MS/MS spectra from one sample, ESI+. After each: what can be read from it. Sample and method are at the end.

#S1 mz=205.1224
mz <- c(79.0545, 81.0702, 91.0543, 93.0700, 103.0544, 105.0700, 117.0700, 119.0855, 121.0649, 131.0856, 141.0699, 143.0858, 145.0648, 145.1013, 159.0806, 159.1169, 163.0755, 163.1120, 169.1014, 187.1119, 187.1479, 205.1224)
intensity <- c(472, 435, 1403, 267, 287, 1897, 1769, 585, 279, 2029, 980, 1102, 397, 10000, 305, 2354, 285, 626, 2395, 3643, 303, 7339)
ion <- c("C6H7+ (C7H10O2 lost)", "C6H9+ (C7H8O2 lost)", "C7H7+ (C6H10O2 lost)", NA, NA, "C8H9+ (C5H8O2 lost)", "C9H9+ (C4H8O2 lost)", "C9H11+ (C4H6O2 lost)", NA, "C10H11+ (C3H6O2 lost)", "C11H9+ (C2H8O2 lost)", "C11H11+ (C2H6O2 lost)", NA, "C11H13+ (C2H4O2 lost)", NA, "C12H15+ (CH2O2 lost)", NA, "C11H15O+ (C2H2O lost)", "C13H13+ (2 H2O lost)", "C13H15O+ (H2O lost)", NA, "precursor")
ID: The ion is C13H17O2+. Confidence 1.00. Observed at 479 s.

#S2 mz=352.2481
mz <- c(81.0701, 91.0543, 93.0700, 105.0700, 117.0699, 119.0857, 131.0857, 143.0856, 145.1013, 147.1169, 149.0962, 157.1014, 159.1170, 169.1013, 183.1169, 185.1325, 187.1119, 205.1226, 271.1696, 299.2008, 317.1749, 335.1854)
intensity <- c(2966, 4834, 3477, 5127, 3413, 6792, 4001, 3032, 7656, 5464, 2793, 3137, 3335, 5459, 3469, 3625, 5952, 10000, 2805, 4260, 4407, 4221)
ion <- c("C6H9+", "C7H7+", "C7H9+", "C8H9+", "C9H9+", "C9H11+", "C10H11+", "C11H11+", "C11H13+", "C11H15+", "C10H13O+", "C12H13+ (C8H21NO4 lost)", "C12H15+ (C8H19NO4 lost)", "C13H13+ (C7H21NO4 lost)", "C14H15+ (C6H19NO4 lost)", "C14H17+ (C6H17NO4 lost)", "C13H15O+ (C7H19NO3 lost)", "C13H17O2+ (C7H17NO2 lost)", "C18H23O2+ (C2H11NO2 lost)", "C20H27O2+ (2 H2O + NH3 lost)", NA, NA)
ID: C20H34NO4+; most likely C20H30O4 as [M+NH4]+. No structure assigned. Confidence 0.96. Observed at 481 s.

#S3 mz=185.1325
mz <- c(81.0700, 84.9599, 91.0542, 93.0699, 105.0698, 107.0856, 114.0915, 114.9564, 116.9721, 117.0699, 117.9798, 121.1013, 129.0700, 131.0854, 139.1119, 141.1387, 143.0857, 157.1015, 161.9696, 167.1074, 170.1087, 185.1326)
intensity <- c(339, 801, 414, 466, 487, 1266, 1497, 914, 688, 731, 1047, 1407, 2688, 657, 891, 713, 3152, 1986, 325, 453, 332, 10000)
ion <- c("C6H9+ (C8H8 lost)", NA, "C7H7+ (C7H10 lost)", "C7H9+ (C7H8 lost)", "C8H9+ (C6H8 lost)", "C8H11+ (C6H6 lost)", NA, NA, NA, "C9H9+ (C5H8 lost)", NA, "C9H13+ (C5H4 lost)", "C10H9+ (C4H8 lost)", "C10H11+ (C4H6 lost)", NA, NA, "C11H11+ (C3H6 lost)", "C12H13+ (C2H4 lost)", NA, NA, "C13H14+•", "precursor")
ID: The ion is C14H17+. Confidence 0.99. Observed at 482 s.

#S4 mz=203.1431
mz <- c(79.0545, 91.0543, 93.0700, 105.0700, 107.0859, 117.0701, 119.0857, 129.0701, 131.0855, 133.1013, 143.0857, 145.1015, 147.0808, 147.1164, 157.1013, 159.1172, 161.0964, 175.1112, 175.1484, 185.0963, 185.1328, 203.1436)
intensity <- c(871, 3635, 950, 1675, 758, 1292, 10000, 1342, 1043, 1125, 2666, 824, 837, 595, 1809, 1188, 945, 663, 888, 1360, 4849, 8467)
ion <- c("C6H7+ (C8H12O lost)", "C7H7+ (C7H12O lost)", "C7H9+ (C7H10O lost)", "C8H9+ (C6H10O lost)", "C8H11+ (C6H8O lost)", "C9H9+ (C5H10O lost)", "C9H11+ (C5H8O lost)", "C10H9+ (C4H10O lost)", "C10H11+ (C4H8O lost)", "C10H13+ (C4H6O lost)", "C11H11+ (C3H8O lost)", "C11H13+ (C3H6O lost)", "C10H11O+ (C4H8 lost)", "C11H15+ (C3H4O lost)", "C12H13+ (C2H6O lost)", "C12H15+ (C2H4O lost)", "C11H13O+ (C3H6 lost)", "C12H15O+ (C2H4 lost)", "C13H19+ (CO lost)", NA, "C14H17+ (H2O lost)", "precursor")
ID: The ion is C14H19O+. Confidence 1.00. Observed at 482 s.

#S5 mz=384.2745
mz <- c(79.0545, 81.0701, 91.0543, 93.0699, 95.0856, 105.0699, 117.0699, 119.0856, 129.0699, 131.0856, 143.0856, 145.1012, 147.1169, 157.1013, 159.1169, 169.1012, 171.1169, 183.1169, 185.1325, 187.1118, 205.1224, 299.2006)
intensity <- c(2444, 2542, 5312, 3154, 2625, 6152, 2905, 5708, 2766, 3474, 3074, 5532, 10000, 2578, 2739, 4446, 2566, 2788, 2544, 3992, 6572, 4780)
ion <- c("C6H7+", "C6H9+", "C7H7+", "C7H9+", "C7H11+", "C8H9+", "C9H9+", "C9H11+", "C10H9+", "C10H11+", "C11H11+", "C11H13+", "C11H15+", "C12H13+", "C12H15+", "C13H13+", "C13H15+", "C14H15+", "C14H17+ (C7H21NO5 lost)", "C13H15O+ (C8H23NO4 lost)", "C13H17O2+ (C8H21NO3 lost)", "C20H27O2+ (CH11NO3 lost)")
ID: The ion is C21H38NO5+. Confidence 1.00. Observed at 482 s.

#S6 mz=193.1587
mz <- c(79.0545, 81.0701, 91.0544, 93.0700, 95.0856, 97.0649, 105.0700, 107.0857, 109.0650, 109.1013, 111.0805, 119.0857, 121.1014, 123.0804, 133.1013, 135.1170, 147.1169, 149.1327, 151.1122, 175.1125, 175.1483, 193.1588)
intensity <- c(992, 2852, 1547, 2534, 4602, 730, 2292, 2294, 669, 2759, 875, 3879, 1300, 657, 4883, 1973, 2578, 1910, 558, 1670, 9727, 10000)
ion <- c("C6H7+ (C7H14O lost)", "C6H9+ (C7H12O lost)", "C7H7+ (C6H14O lost)", "C7H9+ (C6H12O lost)", "C7H11+ (C6H10O lost)", "C6H9O+ (C7H12 lost)", "C8H9+ (C5H12O lost)", "C8H11+ (C5H10O lost)", "C7H9O+ (C6H12 lost)", "C8H13+ (C5H8O lost)", "C7H11O+ (C6H10 lost)", "C9H11+ (C4H10O lost)", "C9H13+ (C4H8O lost)", "C8H11O+ (C5H10 lost)", "C10H13+ (C3H8O lost)", "C10H15+ (C3H6O lost)", "C11H15+ (C2H6O lost)", "C11H17+ (C2H4O lost)", "C10H15O+ (C3H6 lost)", NA, "C13H19+ (H2O lost)", "precursor")
ID: The ion is C13H21O+. Confidence 1.00. Observed at 485 s.

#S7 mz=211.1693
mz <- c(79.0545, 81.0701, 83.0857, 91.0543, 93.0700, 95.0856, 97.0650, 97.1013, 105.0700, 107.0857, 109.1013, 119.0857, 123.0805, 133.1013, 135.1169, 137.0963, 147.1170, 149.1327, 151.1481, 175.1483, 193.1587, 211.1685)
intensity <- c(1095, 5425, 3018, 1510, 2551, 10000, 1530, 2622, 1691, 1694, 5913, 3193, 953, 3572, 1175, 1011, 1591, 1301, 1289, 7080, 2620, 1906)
ion <- c("C6H7+ (C7H16O2 lost)", "C6H9+ (C7H14O2 lost)", "C6H11+ (C7H12O2 lost)", "C7H7+ (C6H16O2 lost)", "C7H9+ (C6H14O2 lost)", "C7H11+ (C6H12O2 lost)", "C6H9O+ (C7H14O lost)", "C7H13+ (C6H10O2 lost)", "C8H9+ (C5H14O2 lost)", "C8H11+ (C5H12O2 lost)", "C8H13+ (C5H10O2 lost)", NA, "C8H11O+ (C5H12O lost)", "C10H13+ (C3H10O2 lost)", "C10H15+ (C3H8O2 lost)", "C9H13O+ (C4H10O lost)", "C11H15+ (C2H8O2 lost)", "C11H17+ (C2H6O2 lost)", "C11H19+ (C2H4O2 lost)", "C13H19+ (2 H2O lost)", "C13H21O+ (H2O lost)", "precursor")
ID: The ion is C13H23O2+. Confidence 1.00. Observed at 485 s.

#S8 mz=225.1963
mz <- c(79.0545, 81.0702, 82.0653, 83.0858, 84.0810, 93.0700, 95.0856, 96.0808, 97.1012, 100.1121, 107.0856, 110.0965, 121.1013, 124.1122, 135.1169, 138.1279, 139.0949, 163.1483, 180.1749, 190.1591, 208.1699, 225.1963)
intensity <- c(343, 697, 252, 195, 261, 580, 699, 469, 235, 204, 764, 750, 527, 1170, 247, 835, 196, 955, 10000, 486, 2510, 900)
ion <- c(NA, "C6H9+ (C7H16N2O lost)", NA, NA, NA, "C7H9+ (C6H16N2O lost)", "C7H11+ (C6H14N2O lost)", "C6H10N+ (C7H15NO lost)", NA, NA, "C8H11+ (C5H14N2O lost)", "C7H12N+ (C6H13NO lost)", "C9H13+ (C4H12N2O lost)", "C8H14N+ (C5H11NO lost)", NA, "C9H16N+ (C4H9NO lost)", NA, "C12H19+ (CH6N2O lost)", "C12H22N+ (CH3NO lost)", "C13H20N+ (H2O + NH3 lost)", "C13H22NO+ (NH3 lost)", "precursor")
ID: The ion is C13H25N2O+. Confidence 0.98. Observed at 485 s.

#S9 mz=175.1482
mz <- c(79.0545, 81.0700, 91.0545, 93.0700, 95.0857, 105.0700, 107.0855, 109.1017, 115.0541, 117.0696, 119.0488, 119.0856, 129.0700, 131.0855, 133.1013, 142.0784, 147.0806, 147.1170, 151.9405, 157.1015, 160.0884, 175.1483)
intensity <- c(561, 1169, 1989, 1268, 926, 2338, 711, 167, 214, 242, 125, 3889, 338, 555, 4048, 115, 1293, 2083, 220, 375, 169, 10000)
ion <- c("C6H7+ (C7H12 lost)", "C6H9+ (C7H10 lost)", "C7H7+ (C6H12 lost)", "C7H9+ (C6H10 lost)", "C7H11+ (C6H8 lost)", "C8H9+ (C5H10 lost)", "C8H11+ (C5H8 lost)", "C8H13+ (C5H6 lost)", NA, "C9H9+ (C4H10 lost)", NA, "C9H11+ (C4H8 lost)", NA, "C10H11+ (C3H8 lost)", "C10H13+ (C3H6 lost)", NA, NA, "C11H15+ (C2H4 lost)", NA, NA, NA, "precursor")
ID: The ion is C13H19+. Confidence 1.00. Observed at 486 s.
Candidates for C13H20O [M+H-H2O]+, with the chance of each: 2,5,5-trimethyl-1,3,6,7-tetrahydronaphthalen-2-ol, CC1(O)CC=C2C(=CCCC2(C)C)C1: 0.12 | CC1=CC2=CC(O)CC(C)(C)C2CC1 (in silico): 0.03 | other: 0.85

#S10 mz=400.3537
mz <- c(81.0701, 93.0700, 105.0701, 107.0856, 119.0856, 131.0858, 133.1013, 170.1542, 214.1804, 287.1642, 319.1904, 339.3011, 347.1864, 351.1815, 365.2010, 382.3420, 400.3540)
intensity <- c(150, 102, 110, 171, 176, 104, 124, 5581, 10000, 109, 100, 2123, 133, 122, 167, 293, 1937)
ion <- c(NA, NA, NA, NA, NA, NA, NA, "C10H20NO+", "C12H24NO2+ (C10H22N2O lost)", NA, NA, "C20H39N2O2+ (C2H7NO lost)", NA, NA, NA, NA, "precursor")
ID: C22H46N3O3+; most likely C22H45N3O3 as [M+H]+. No structure assigned. Likely class: Fatty Acyls. Confidence 0.96. Observed at 486 s.
Candidates for C22H45N3O3 [M+H]+, with the chance of each: CCCCCCCC(=O)NCCN(CCO)CCNC(=O)CCCCCCC: 0.21 | CCCCCCCC(=O)NCCNCCN(CCO)C(=O)CCCCCCC (in silico): 0.03 | other: 0.76

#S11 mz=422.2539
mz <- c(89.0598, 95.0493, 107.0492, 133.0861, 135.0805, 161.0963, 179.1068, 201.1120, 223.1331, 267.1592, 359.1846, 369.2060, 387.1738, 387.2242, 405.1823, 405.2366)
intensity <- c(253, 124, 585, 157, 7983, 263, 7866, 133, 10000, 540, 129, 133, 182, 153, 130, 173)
ion <- c(NA, NA, "C7H7O+", NA, "C9H11O+", NA, "C11H15O2+", NA, "C13H19O3+ (C10H17NO3 lost)", "C15H23O4+ (C8H13NO2 lost)", NA, NA, NA, NA, NA, NA)
ID: C23H36NO6+; most likely C23H32O6 as [M+NH4]+. No structure assigned. Likely class: Benzene and substituted derivatives. Confidence 0.99. Observed at 487 s.
Candidates for C23H32O6 [M+NH4]+, with the chance of each: CC(C)(c1ccc(OCCOCCO)cc1)c1ccc(OCCOCCO)cc1: 0.18 | CC(C)(c1ccc(OCCO)cc1)c1ccc(OCCOCCOCCO)cc1 (in silico): 0.18 | other: 0.64

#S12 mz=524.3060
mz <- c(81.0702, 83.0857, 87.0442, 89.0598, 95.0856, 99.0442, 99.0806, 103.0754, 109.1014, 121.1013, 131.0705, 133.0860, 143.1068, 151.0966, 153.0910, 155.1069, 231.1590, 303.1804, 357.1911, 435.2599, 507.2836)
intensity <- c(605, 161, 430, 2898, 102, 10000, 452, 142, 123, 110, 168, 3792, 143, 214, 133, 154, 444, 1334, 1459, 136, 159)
ion <- c("C6H9+", NA, "C4H7O2+", "C4H9O2+", NA, "C5H7O2+", "C6H11O+", NA, NA, NA, NA, "C6H13O3+", NA, NA, NA, NA, "C12H23O4+", "C15H27O6+", NA, NA, NA)
ID: C24H46NO11+; most likely C24H42O11 as [M+NH4]+. No structure assigned. Likely class: Organooxygen compounds. Confidence 0.99. Observed at 488 s.

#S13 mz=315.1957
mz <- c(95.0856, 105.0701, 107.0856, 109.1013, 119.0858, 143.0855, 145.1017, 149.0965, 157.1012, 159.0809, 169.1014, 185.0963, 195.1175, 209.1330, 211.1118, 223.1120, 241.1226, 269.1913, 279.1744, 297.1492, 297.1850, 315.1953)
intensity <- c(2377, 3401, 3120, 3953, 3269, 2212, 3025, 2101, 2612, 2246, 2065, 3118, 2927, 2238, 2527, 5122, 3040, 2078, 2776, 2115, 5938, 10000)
ion <- c("C7H11+", "C8H9+", "C8H11+", "C8H13+", "C9H11+ (C11H16O3 lost)", "C11H11+ (C9H16O3 lost)", "C11H13+ (C9H14O3 lost)", "C10H13O+ (C10H14O2 lost)", "C12H13+ (C8H14O3 lost)", "C11H11O+ (C9H16O2 lost)", "C13H13+ (C7H14O3 lost)", "C13H13O+ (C7H14O2 lost)", "C15H15+ (C5H12O3 lost)", "C16H17+ (C4H10O3 lost)", "C15H15O+ (C5H12O2 lost)", NA, "C16H17O2+ (C4H10O lost)", NA, "C20H23O+ (2 H2O lost)", NA, "C20H25O2+ (H2O lost)", "precursor")
ID: The ion is C20H27O3+. Confidence 1.00. Observed at 488 s.

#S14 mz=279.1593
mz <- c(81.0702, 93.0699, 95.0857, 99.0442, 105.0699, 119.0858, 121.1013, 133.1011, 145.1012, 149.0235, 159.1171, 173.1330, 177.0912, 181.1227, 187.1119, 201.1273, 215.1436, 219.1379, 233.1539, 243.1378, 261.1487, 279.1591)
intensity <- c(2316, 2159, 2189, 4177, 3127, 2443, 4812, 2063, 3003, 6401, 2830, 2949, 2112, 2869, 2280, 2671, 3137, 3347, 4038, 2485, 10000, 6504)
ion <- c("C6H9+ (C10H14O4 lost)", "C7H9+ (C9H14O4 lost)", "C7H11+ (C9H12O4 lost)", "C5H7O2+ (C11H16O2 lost)", "C8H9+ (C8H14O4 lost)", "C9H11+ (C7H12O4 lost)", "C9H13+ (C7H10O4 lost)", "C10H13+ (C6H10O4 lost)", "C11H13+ (C5H10O4 lost)", "C8H5O3+ (C8H18O lost)", "C12H15+ (C4H8O4 lost)", "C13H17+ (C3H6O4 lost)", "C11H13O2+ (C5H10O2 lost)", "C11H17O2+ (C5H6O2 lost)", "C13H15O+ (C3H8O3 lost)", "C14H17O+ (C2H6O3 lost)", "C15H19O+ (CH2O2 + H2O lost)", "C14H19O2+ (C2H4O2 lost)", "C15H21O2+ (CH2O2 lost)", "C16H19O2+ (2 H2O lost)", "C16H21O3+ (H2O lost)", "precursor")
ID: C16H23O4+; most likely C16H22O4 as [M+H]+. No structure assigned. Confidence 0.83. Observed at 490 s.

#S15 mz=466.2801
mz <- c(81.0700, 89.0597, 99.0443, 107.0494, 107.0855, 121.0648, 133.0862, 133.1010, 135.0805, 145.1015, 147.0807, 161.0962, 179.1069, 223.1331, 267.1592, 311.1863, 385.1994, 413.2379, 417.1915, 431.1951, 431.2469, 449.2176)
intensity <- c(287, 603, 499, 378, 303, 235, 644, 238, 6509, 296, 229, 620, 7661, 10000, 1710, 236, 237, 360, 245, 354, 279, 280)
ion <- c(NA, NA, "C5H7O2+", NA, NA, NA, NA, NA, "C9H11O+", NA, NA, "C11H13O+", "C11H15O2+", "C13H19O3+", "C15H23O4+ (C10H17NO3 lost)", NA, NA, NA, NA, NA, NA, NA)
ID: C25H40NO7+; most likely C25H36O7 as [M+NH4]+. No structure assigned. Likely class: Benzene and substituted derivatives. Confidence 0.97. Observed at 493 s.
Candidates for C25H36O7 [M+NH4]+, with the chance of each: CC(C)(c1ccc(OCCOCCO)cc1)c1ccc(OCCOCCOCCO)cc1 (in silico): 0.21 | other: 0.79

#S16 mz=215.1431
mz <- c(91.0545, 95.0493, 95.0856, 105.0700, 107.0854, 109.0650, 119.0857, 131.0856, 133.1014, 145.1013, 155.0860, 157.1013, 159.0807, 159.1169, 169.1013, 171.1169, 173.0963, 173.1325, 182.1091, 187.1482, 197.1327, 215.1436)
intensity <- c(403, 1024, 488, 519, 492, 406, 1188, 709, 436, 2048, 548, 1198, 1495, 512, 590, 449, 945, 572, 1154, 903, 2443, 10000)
ion <- c("C7H7+ (C8H12O lost)", "C6H7O+ (C9H12 lost)", "C7H11+ (C8H8O lost)", "C8H9+ (C7H10O lost)", "C8H11+ (C7H8O lost)", "C7H9O+ (C8H10 lost)", "C9H11+ (C6H8O lost)", "C10H11+ (C5H8O lost)", "C10H13+ (C5H6O lost)", "C11H13+ (C4H6O lost)", "C12H11+ (C3H8O lost)", "C12H13+ (C3H6O lost)", "C11H11O+ (C4H8 lost)", "C12H15+ (C3H4O lost)", "C13H13+ (C2H6O lost)", "C13H15+ (C2H4O lost)", "C12H13O+ (C3H6 lost)", "C13H17+ (C2H2O lost)", "C14H14+•", "C14H19+ (CO lost)", "C15H17+ (H2O lost)", "precursor")
ID: The ion is C15H19O+. Likely class: Prenol lipids. Confidence 1.00. Co-elutes with S14, which gives this ion as a fragment: possibly formed in the source. Observed at 493 s.

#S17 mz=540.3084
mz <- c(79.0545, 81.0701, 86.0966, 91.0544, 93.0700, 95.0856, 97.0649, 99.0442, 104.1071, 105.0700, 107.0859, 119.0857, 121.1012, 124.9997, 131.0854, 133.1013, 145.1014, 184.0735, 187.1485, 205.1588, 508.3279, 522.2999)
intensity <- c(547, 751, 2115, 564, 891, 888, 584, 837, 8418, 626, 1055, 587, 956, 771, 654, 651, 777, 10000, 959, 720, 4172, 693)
ion <- c("C6H7+", "C6H9+", "C5H12N+", "C7H7+", "C7H9+", "C7H11+", "C6H9O+", "C5H7O2+", "C5H14NO+", "C8H9+", "C8H11+", "C9H11+", "C9H13+", "C2H6O4P+", "C10H11+", "C10H13+", "C11H13+", "C5H15NO4P+", "C14H19+", "C14H21O+", NA, "C28H45NO6P+ (H2O lost)")
ID: LPC 20:6, C28H46NO7P, [M+H]+; lysophosphatidylcholine by its class-specific fragments. Observed at 493 s.

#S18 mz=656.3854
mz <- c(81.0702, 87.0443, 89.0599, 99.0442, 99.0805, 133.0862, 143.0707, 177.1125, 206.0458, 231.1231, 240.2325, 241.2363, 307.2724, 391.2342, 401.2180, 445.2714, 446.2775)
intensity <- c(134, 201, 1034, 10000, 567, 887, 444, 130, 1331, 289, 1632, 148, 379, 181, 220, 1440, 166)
ion <- c(NA, NA, "C4H9O2+", "C5H7O2+", "C6H11O+", "C6H13O3+", "C7H11O3+", NA, "C10H8NO4+", NA, "C15H30NO+", NA, NA, NA, NA, NA, NA)
ID: C30H58NO14+; most likely C30H54O14 as [M+NH4]+. No structure assigned. Likely class: Carboxylic acids and derivatives. Confidence 0.96. Observed at 495 s.

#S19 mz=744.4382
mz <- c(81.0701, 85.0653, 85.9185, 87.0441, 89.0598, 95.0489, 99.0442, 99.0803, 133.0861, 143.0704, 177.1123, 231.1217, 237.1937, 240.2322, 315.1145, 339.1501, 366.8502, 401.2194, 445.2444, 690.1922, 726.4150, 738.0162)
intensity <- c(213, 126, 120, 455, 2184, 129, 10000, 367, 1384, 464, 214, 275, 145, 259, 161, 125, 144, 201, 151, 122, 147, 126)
ion <- c(NA, NA, NA, "C4H7O2+", "C4H9O2+", NA, "C5H7O2+", NA, "C6H13O3+", "C7H11O3+", NA, NA, NA, NA, NA, NA, NA, NA, NA, NA, NA, NA)
ID: C34H66NO16+; most likely C34H62O16 as [M+NH4]+. No structure assigned. Confidence 0.99. Observed at 497 s.

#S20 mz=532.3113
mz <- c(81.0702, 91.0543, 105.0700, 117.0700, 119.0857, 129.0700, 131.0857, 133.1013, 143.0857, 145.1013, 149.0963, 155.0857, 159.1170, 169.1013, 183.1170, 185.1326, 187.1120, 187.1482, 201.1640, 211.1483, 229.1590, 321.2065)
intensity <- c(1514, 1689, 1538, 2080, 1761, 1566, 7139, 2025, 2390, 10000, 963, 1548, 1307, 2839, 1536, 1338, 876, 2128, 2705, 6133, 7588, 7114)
ion <- c("C6H9+", "C7H7+", "C8H9+", "C9H9+", "C9H11+", "C10H9+", "C10H11+", "C10H13+", "C11H11+", "C11H13+", "C10H13O+", "C12H11+", "C12H15+", "C13H13+", "C14H15+", "C14H17+", "C13H15O+", "C14H19+", "C15H21+", "C16H19+", "C16H21O+", "C19H29O4+")
ID: C26H46NO10+; most likely C26H42O10 as [M+NH4]+. No structure assigned. Confidence 0.96. Observed at 497 s.

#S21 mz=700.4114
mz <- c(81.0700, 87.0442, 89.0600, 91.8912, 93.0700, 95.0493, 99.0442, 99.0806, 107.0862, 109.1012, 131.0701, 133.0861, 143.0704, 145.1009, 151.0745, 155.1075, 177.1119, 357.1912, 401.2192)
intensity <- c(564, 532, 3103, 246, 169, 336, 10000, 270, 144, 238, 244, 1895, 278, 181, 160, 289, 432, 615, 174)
ion <- c("C6H9+", "C4H7O2+", "C4H9O2+", NA, NA, NA, "C5H7O2+", NA, NA, NA, NA, "C6H13O3+", NA, NA, NA, NA, "C8H17O4+", "C18H29O7+", NA)
ID: C32H62NO15+; most likely C32H58O15 as [M+NH4]+. No structure assigned. Likely class: Carboxylic acids and derivatives. Confidence 0.98. Observed at 498 s.

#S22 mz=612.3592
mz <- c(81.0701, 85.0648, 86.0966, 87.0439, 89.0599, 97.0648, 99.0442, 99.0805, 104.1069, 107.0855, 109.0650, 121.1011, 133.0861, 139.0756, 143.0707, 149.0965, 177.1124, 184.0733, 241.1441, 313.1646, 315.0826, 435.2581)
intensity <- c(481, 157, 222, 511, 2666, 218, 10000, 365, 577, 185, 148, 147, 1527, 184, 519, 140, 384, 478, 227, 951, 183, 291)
ion <- c("C6H9+", NA, NA, "C4H7O2+", "C4H9O2+", NA, "C5H7O2+", NA, NA, NA, NA, NA, "C6H13O3+", NA, "C7H11O3+", NA, NA, NA, NA, "C16H25O6+", NA, NA)
ID: C28H54NO13+; most likely C28H50O13 as [M+NH4]+. No structure assigned. Confidence 0.96. Observed at 499 s.

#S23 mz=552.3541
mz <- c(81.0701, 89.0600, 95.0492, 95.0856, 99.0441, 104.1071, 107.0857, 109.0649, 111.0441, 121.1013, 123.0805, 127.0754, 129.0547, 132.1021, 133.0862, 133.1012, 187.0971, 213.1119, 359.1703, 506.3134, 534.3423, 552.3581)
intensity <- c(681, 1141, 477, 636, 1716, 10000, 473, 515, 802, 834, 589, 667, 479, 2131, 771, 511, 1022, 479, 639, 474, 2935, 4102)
ion <- c("C6H9+", NA, "C6H7O+", "C7H11+", "C5H7O2+", "C5H14NO+", "C8H11+", "C7H9O+", "C6H7O2+", "C9H13+", "C8H11O+", "C7H11O2+", "C6H9O3+", "C6H14NO2+", NA, "C10H13+", "C9H15O4+", "C11H17O4+", "C17H27O8+ (C13H23N lost)", NA, "C30H48NO7+ (H2O lost)", "precursor")
ID: Tentative composition C30H50NO8+. Confidence 0.87. Observed at 499 s.

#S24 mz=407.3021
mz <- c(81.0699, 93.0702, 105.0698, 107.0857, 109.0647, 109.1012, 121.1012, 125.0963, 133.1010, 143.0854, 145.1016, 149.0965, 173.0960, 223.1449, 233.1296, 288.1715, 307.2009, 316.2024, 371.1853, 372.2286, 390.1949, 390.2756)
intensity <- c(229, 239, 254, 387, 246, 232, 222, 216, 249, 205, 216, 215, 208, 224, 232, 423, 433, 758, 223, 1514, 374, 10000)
ion <- c(NA, NA, NA, NA, NA, NA, NA, NA, NA, NA, NA, NA, NA, NA, NA, NA, NA, NA, NA, NA, NA, "C22H36N3O3+ (NH3 lost)")
ID: Tentative composition C22H39N4O3+. Confidence 0.76. Observed at 500 s.

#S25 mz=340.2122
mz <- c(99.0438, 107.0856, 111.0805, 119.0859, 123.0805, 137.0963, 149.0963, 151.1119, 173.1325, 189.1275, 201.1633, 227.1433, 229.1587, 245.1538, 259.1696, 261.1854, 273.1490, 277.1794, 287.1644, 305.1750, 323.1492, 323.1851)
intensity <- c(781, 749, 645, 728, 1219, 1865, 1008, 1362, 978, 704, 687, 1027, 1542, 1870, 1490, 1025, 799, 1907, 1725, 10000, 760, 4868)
ion <- c("C5H7O2+", "C8H11+", "C7H11O+", "C9H11+", "C8H11O+", "C9H13O+", "C10H13O+ (C8H17NO4 lost)", "C10H15O+ (C8H15NO4 lost)", "C13H17+ (C5H13NO5 lost)", "C13H17O+ (C5H13NO4 lost)", "C15H21+ (C3H9NO5 lost)", "C16H19O+ (C2H11NO4 lost)", "C16H21O+ (C2H9NO4 lost)", "C16H21O2+ (C2H9NO3 lost)", "C17H23O2+ (CH7NO3 lost)", "C17H25O2+ (CH5NO3 lost)", "C17H21O3+ (CH9NO2 lost)", "C17H25O3+ (CH5NO2 lost)", "C18H23O3+ (2 H2O + NH3 lost)", "C18H25O4+ (H2O + NH3 lost)", NA, "C18H27O5+ (NH3 lost)")
ID: C18H30NO5+; most likely C18H26O5 as [M+NH4]+. No structure assigned. Confidence 0.98. Observed at 501 s.

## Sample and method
Source given for the study: Ocean Environmental Samples
Mass spectrometer: Q Exactive
Method: Q Exactive
Title: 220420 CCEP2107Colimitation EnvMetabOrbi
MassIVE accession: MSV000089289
